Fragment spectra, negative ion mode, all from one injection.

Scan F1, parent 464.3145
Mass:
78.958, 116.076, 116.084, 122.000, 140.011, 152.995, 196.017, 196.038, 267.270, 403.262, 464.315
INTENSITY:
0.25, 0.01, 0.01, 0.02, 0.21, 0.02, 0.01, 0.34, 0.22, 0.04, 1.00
The ion is C23H47NO6P-. Confidence 1.00. tR 2.4 min. Collision energy 30.
Fragment ions: 152.995 C3H6O5P-; 196.038 C5H11NO5P-; 267.270 C18H35O-; 403.262 C21H40O5P-; 464.315 precursor

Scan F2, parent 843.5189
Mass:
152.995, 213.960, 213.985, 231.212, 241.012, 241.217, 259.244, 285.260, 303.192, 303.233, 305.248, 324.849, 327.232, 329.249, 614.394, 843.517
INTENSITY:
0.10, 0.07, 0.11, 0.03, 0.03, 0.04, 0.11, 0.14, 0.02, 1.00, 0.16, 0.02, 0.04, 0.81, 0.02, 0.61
Head-group and chain ions give phosphatidylglycerol (or its isomer BMP): PG 20:4_22:5, C48H77O10P, [M-H]-. tR 3.8 min. Collision energy 30.
Fragment ions: 152.995 C3H6O5P-; 241.217 C15H29O2-; 259.244 C19H31-; 285.260 C21H33-; 303.233 C20H31O2-; 305.248 C20H33O2-; 327.232 C22H31O2-; 329.249 C22H33O2-; 843.517 precursor

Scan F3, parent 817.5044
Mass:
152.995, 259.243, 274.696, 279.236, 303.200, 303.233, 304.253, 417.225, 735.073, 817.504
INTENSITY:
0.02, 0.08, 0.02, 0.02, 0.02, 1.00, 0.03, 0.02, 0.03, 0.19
Level 3: PG 20:4_20:4 | C46H75O10P | [M-H]-. Double-bond positions are not determined. tR 3.6 min. Collision energy 30.
Fragment ions: 259.243 C19H31-; 303.233 C20H31O2-; 817.504 precursor

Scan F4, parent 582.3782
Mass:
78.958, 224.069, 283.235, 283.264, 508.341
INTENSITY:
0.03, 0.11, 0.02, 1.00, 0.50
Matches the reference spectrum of LPC 18:0: C26H54NO7P, ion [M+CH3COO]-. tR 2.0 min. Collision energy 30.
Fragment ions: 224.069 C7H15NO5P-; 283.264 C18H35O2-; 508.341 C25H51NO7P-

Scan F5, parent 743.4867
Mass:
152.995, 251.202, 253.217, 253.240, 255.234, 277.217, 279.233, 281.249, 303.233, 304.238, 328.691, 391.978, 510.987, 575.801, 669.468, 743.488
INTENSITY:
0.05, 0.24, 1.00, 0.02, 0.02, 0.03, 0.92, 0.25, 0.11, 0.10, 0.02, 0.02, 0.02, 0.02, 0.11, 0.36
Head-group and chain ions give phosphatidylglycerol (or its isomer BMP): PG 16:1_18:2, C40H73O10P, [M-H]-. Double-bond positions are not determined. tR 3.6 min. Collision energy 30.
Fragment ions: 152.995 C3H6O5P-; 251.202 C16H27O2-; 253.217 C16H29O2-; 279.233 C18H31O2-; 281.249 C18H33O2-; 303.233 C20H31O2-; 743.488 precursor

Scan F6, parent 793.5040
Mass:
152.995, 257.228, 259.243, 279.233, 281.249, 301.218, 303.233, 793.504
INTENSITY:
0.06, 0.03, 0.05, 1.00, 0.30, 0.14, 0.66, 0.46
phosphatidylglycerol (or its isomer BMP); PG 18:2_20:4; C44H75O10P; [M-H]-. Chain lengths come from the fragments; sn-positions and double-bond positions are open. tR 3.6 min. Collision energy 30.
Fragment ions: 152.995 C3H6O5P-; 259.243 C19H31-; 279.233 C18H31O2-; 281.249 C18H33O2-; 301.218 C20H29O2-; 303.233 C20H31O2-; 793.504 precursor

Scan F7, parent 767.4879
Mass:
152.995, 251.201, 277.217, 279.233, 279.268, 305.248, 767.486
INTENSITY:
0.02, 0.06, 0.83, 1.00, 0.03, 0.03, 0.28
PG 18:2_18:3, C42H73O10P, [M-H]-; phosphatidylglycerol (or its isomer BMP) by its class-specific fragments. tR 3.5 min. Collision energy 30.
Fragment ions: 251.201 C16H27O2-; 277.217 C18H29O2-; 279.233 C18H31O2-; 767.486 precursor

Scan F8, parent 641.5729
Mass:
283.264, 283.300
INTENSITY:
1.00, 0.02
Best ion formula, uncertain: C39H77O6-. Confidence 0.85. tR 3.1 min. Collision energy 30.
Fragment ions: 283.264 C18H35O2-

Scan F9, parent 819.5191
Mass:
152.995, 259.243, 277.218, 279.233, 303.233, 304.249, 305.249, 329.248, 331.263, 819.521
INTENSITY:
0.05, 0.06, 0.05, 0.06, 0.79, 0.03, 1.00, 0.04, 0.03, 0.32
Fragments are those of a phosphatidylglycerol (or its isomer BMP). Mass fits PG 20:3_20:4, C46H77O10P, as [M-H]-. tR 3.7 min. Collision energy 30.
Fragment ions: 152.995 C3H6O5P-; 259.243 C19H31-; 277.218 C18H29O2-; 279.233 C18H31O2-; 303.233 C20H31O2-; 305.249 C20H33O2-; 329.248 C22H33O2-; 819.521 precursor

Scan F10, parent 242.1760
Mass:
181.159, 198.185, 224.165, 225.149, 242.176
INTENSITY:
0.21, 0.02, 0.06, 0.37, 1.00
Ion C13H24NO3-, likely [M-H]- of C13H25NO3; structure open. Confidence 1.00. tR 2.9 min. Collision energy 30.
Ranked candidates for C13H25NO3 [M-H]-: 13-amino-13-oxotridecanoic acid, NC(=O)CCCCCCCCCCCC(=O)O (in silico) (17%); other (83%)
Fragment ions: 181.159 C12H21O-; 224.165 C13H22NO2-; 225.149 C13H21O3-; 242.176 precursor

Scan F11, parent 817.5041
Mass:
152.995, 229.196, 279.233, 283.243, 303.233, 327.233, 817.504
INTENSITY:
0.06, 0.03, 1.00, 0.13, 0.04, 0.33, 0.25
phosphatidylglycerol (or its isomer BMP); PG 18:2_22:6; C46H75O10P; [M-H]-. tR 3.5 min. Collision energy 30.
Fragment ions: 152.995 C3H6O5P-; 279.233 C18H31O2-; 283.243 C21H31-; 303.233 C20H31O2-; 327.233 C22H31O2-; 817.504 precursor

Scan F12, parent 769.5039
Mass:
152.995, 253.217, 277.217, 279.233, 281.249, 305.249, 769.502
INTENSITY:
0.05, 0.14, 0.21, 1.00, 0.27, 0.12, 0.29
PG 18:2_18:2, C42H75O10P, [M-H]-; phosphatidylglycerol (or its isomer BMP) by its class-specific fragments. tR 3.7 min. Collision energy 30.
Fragment ions: 152.995 C3H6O5P-; 253.217 C16H29O2-; 277.217 C18H29O2-; 279.233 C18H31O2-; 281.249 C18H33O2-; 305.249 C20H33O2-; 769.502 precursor

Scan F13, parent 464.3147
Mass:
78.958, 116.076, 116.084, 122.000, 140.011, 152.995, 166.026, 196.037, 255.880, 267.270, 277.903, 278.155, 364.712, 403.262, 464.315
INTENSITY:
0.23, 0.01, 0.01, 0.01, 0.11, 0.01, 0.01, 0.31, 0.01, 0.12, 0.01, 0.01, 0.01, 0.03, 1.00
The ion is C23H47NO6P-. Confidence 1.00. tR 2.4 min. Collision energy 30.
Fragment ions: 140.011 C2H7NO4P-; 196.037 C5H11NO5P-; 267.270 C18H35O-; 403.262 C21H40O5P-; 464.315 precursor

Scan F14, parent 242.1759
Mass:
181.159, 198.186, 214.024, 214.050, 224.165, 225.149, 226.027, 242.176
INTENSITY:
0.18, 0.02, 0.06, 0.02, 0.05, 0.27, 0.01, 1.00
Ion C13H24NO3-, likely [M-H]- of C13H25NO3; structure open. Likely class: Fatty Acyls. Confidence 0.99. tR 2.8 min. Collision energy 30.
Ranked candidates for C13H25NO3 [M-H]-: 13-amino-13-oxotridecanoic acid, NC(=O)CCCCCCCCCCCC(=O)O (in silico) (17%); other (83%)
Fragment ions: 181.159 C12H21O-; 198.186 C12H24NO-; 224.165 C13H22NO2-; 225.149 C13H21O3-; 242.176 precursor

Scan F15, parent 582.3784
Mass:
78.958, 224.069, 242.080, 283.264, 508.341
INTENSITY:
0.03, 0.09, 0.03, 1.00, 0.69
Lipid LPC 18:0 (C26H54NO7P, [M+CH3COO]-), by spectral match. The spectrum gives chain length, not branching or attachment site. tR 2.1 min. Collision energy 30.
Fragment ions: 224.069 C7H15NO5P-; 242.080 C7H17NO6P-; 283.264 C18H35O2-; 508.341 C25H51NO7P-

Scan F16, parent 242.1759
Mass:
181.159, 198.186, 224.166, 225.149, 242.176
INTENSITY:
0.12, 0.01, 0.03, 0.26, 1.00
Ion C13H24NO3-, likely [M-H]- of C13H25NO3; structure open. Confidence 1.00. tR 2.9 min. Collision energy 30.
Ranked candidates for C13H25NO3 [M-H]-: 13-amino-13-oxotridecanoic acid, NC(=O)CCCCCCCCCCCC(=O)O (in silico) (17%); other (83%)
Fragment ions: 181.159 C12H21O-; 224.166 C13H22NO2-; 225.149 C13H21O3-; 242.176 precursor

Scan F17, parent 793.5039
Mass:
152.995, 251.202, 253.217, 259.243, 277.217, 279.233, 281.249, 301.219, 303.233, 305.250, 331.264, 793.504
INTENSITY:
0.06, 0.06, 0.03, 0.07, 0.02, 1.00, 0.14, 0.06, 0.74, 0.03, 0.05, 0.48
phosphatidylglycerol (or its isomer BMP); PG 18:2_20:4; C44H75O10P; [M-H]-. tR 3.7 min. Collision energy 30.
Fragment ions: 152.995 C3H6O5P-; 251.202 C16H27O2-; 259.243 C19H31-; 279.233 C18H31O2-; 281.249 C18H33O2-; 303.233 C20H31O2-; 331.264 C22H35O2-; 793.504 precursor

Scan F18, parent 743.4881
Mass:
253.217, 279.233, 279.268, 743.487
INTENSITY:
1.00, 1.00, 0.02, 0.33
Level 3: PG 16:1_18:2 | C40H73O10P | [M-H]-. Chain lengths come from the fragments; sn-positions and double-bond positions are open. tR 3.6 min. Collision energy 30.
Fragment ions: 253.217 C16H29O2-; 279.233 C18H31O2-; 743.487 precursor

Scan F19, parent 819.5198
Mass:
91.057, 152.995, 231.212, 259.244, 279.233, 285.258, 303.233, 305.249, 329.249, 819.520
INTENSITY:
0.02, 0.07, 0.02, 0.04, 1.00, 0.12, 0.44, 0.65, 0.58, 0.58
Fragments are those of a phosphatidylglycerol (or its isomer BMP). Mass fits PG 40:7, C46H77O10P, as [M-H]-. tR 3.7 min. Collision energy 30.
Fragment ions: 152.995 C3H6O5P-; 279.233 C18H31O2-; 285.258 C21H33-; 303.233 C20H31O2-; 305.249 C20H33O2-; 329.249 C22H33O2-; 819.520 precursor

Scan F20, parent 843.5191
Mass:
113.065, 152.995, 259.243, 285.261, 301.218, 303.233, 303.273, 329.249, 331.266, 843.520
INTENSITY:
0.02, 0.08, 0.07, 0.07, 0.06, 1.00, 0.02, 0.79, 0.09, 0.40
Head-group and chain ions give phosphatidylglycerol (or its isomer BMP): PG 20:4_22:5, C48H77O10P, [M-H]-. tR 3.6 min. Collision energy 30.
Fragment ions: 152.995 C3H6O5P-; 259.243 C19H31-; 301.218 C20H29O2-; 303.233 C20H31O2-; 329.249 C22H33O2-; 843.520 precursor

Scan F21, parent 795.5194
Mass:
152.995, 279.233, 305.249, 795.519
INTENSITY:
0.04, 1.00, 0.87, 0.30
Ion C44H76O10P-, likely [M-H]- of C44H77O10P; structure open. Likely class: Glycerophospholipids. Confidence 0.98. tR 3.7 min. Collision energy 30.
Fragment ions: 279.233 C18H31O2-; 305.249 C20H33O2-; 795.519 precursor

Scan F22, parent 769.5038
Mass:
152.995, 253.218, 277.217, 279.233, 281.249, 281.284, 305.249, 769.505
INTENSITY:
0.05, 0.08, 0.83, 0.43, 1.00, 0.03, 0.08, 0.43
[M-H]- of PG 36:4, C42H75O10P (rule-based lipid annotation). tR 3.7 min. Collision energy 30.
Fragment ions: 253.218 C16H29O2-; 277.217 C18H29O2-; 279.233 C18H31O2-; 281.249 C18H33O2-; 305.249 C20H33O2-; 769.505 precursor

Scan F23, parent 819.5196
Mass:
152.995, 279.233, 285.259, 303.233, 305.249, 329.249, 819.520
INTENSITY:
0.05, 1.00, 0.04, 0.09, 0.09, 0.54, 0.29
phosphatidylglycerol (or its isomer BMP); PG 18:2_22:5; C46H77O10P; [M-H]-. tR 3.6 min. Collision energy 30.
Fragment ions: 152.995 C3H6O5P-; 279.233 C18H31O2-; 285.259 C21H33-; 303.233 C20H31O2-; 305.249 C20H33O2-; 329.249 C22H33O2-; 819.520 precursor

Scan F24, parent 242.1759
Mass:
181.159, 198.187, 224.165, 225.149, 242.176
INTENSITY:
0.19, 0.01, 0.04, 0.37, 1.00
Ion C13H24NO3-, likely [M-H]- of C13H25NO3; structure open. Confidence 1.00. tR 2.7 min. Collision energy 30.
Ranked candidates for C13H25NO3 [M-H]-: 13-amino-13-oxotridecanoic acid, NC(=O)CCCCCCCCCCCC(=O)O (in silico) (17%); other (83%)
Fragment ions: 181.159 C12H21O-; 224.165 C13H22NO2-; 225.149 C13H21O3-; 242.176 precursor

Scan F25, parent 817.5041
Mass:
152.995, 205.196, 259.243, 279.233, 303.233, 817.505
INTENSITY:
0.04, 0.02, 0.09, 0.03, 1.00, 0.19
PG 20:4_20:4, C46H75O10P, [M-H]-; phosphatidylglycerol (or its isomer BMP) by its class-specific fragments. tR 3.6 min. Collision energy 30.
Fragment ions: 259.243 C19H31-; 303.233 C20H31O2-; 817.505 precursor

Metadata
Sample origin: Homo sapiens
Mass spectrometer: Thermo Q Exactive HF hybrid Orbitrap
Preparation in this study: Cells extracted with methanol/MTBE; reversed-phase CSH C18 UHPLC with Q Exactive HF Orbitrap, positive and negative ESI; MS-DIAL processing.
Time: 12 days
Method: reversed phase C18, negative mode
Material: iPSC-derived cardiomyocytes
Genotype: HADHA mutant
Treatment: fatty acid supplementation
Mass range: lowmz
Data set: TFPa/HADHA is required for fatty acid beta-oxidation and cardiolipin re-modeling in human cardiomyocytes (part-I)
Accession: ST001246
